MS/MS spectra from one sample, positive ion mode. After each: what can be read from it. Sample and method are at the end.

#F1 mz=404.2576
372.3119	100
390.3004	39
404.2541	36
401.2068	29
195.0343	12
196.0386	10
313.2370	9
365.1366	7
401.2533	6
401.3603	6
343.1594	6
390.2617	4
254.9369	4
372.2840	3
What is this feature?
Not annotated. RT 1.0 min.

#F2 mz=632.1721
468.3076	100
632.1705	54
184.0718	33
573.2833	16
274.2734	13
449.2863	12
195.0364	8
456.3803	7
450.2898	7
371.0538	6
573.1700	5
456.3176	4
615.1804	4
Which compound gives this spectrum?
Unknown. RT 1.1 min.

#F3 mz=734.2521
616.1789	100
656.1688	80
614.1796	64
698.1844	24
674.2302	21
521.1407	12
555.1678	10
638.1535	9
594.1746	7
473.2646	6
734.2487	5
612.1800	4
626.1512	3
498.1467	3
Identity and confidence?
Unknown. RT 0.8 min.

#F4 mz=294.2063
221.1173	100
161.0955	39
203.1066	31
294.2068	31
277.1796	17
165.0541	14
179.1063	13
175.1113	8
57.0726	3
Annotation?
The ion is C17H28NO3+. Likely class: Benzene and substituted derivatives. RT 0.9 min.
Annotated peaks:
  161.0955 = C11H13O+
  165.0541 = C9H9O3+
  175.1113 = C12H15O+
  179.1063 = C11H15O2+
  221.1173 = C13H17O3+
  277.1796 = C17H25O3+
  294.2068 = precursor

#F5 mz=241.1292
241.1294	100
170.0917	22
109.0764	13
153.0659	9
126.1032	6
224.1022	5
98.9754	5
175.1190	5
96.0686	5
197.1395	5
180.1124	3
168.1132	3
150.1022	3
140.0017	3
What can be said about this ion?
[M+H]+, C10H16N4O3, Cn1cncc1CC(N=C(O)CCN)C(=O)O, Anserine [level 2]. Belongs to Peptidomimetics. RT 0.5 min.
Annotated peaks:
  109.0764 = C6H9N2+
  126.1032 = C6H12N3+
  150.1022 = C8H12N3+
  153.0659 = C7H9N2O2+ (piece *C(Cc1cncn1C)C(=O)O)
  168.1132 = C8H14N3O+
  170.0917 = C7H12N3O2+
  180.1124 = C9H14N3O+
  197.1395 = C9H17N4O+
  224.1022 = C10H14N3O3+
  241.1294 = precursor

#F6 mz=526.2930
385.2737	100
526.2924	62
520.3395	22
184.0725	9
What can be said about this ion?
The ion is C27H45NO7P+. Likely class: Glycerophospholipids. RT 1.2 min.
Annotated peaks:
  385.2737 = C25H37O3+
  526.2924 = precursor

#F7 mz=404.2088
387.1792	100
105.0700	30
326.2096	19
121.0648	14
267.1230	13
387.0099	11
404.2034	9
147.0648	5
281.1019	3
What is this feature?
Ion C22H30NO6+, likely [M+NH4]+ of C22H26O6; structure open. RT 0.6 min.
Annotated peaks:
  105.0700 = C8H9+
  121.0648 = C8H9O+
  147.0648 = C6H11O4+
  267.1230 = C14H19O5+
  387.1792 = C22H27O6+
  404.2034 = precursor
Ranked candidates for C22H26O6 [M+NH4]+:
  Cc1ccc(C2OC3COC(c4ccc(C)cc4)OC3C(C(O)CO)O2)cc1: 0.47
  Cc1cccc(C2OC3COC(c4cccc(C)c4)OC3C(C(O)CO)O2)c1: 0.06
  Cc1ccccc1C1OC2COC(c3ccccc3C)OC2C(C(O)CO)O1: 0.05
  Cc1ccc(C2OCC(C3OC(c4ccc(C)cc4)OC3C(O)CO)O2)cc1: 0.04
  something else: 0.38

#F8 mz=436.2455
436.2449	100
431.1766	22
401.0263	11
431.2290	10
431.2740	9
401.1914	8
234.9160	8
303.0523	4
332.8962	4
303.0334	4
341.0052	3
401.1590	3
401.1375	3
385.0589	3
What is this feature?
No annotation. RT 0.5 min.

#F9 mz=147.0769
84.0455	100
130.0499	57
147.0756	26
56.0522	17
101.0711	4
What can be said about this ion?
C5H10N2O3, seen as [M+H]+. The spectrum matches Glutamine, N=C(O)CCC(N)C(=O)O (MSI level 2). Compound class: Carboxylic acids and derivatives. RT 0.4 min.
Annotated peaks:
  101.0711 = C4H9N2O+
  130.0499 = C5H8NO3+
  147.0756 = precursor

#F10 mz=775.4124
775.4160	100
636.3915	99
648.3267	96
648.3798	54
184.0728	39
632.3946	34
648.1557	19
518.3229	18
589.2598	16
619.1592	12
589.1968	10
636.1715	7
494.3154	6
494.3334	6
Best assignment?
Not annotated. RT 1.1 min.

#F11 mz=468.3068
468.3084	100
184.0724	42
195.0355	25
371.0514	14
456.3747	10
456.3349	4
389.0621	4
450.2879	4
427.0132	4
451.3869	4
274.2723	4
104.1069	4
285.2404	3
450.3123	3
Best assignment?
Level 3: LPC 14:0 | C22H46NO7P | [M+H]+. RT 1.1 min.
Annotated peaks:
  104.1069 = C5H14NO+
  468.3084 = precursor

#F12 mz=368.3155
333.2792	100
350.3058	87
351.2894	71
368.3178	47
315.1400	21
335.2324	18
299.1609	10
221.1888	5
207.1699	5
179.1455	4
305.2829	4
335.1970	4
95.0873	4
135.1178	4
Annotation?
The ion is C22H42NO3+. RT 0.9 min.
Annotated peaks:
  135.1178 = C10H15+
  221.1888 = C15H25O+
  305.2829 = C21H37O+
  333.2792 = C22H37O2+
  350.3058 = C22H40NO2+
  351.2894 = C22H39O3+
  368.3178 = precursor
Ranked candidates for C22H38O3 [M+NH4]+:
  3,4-Dimethyl-5-pentyl-2-furanundecanoic acid, CCCCCc1oc(CCCCCCCCCCC(=O)O)c(C)c1C: 0.06
  13-(3,4-dimethyl-5-propylfuran-2-yl)-tridecanoic acid, CCCc1oc(CCCCCCCCCCCCC(=O)O)c(C)c1C: 0.04
  something else: 0.90

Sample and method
Organism: Rattus norvegicus
Preparation in this study: Lipid extraction from supraspinatus muscle.
Sample metadata: material: supraspinatus muscle; setting: left shoulder; health: rotator cuff tear; time: 30 days after surgery
Title: Metabolomics Workbench ST000666 - GNPS - Rat Rotator Cuff Lipidomics
MassIVE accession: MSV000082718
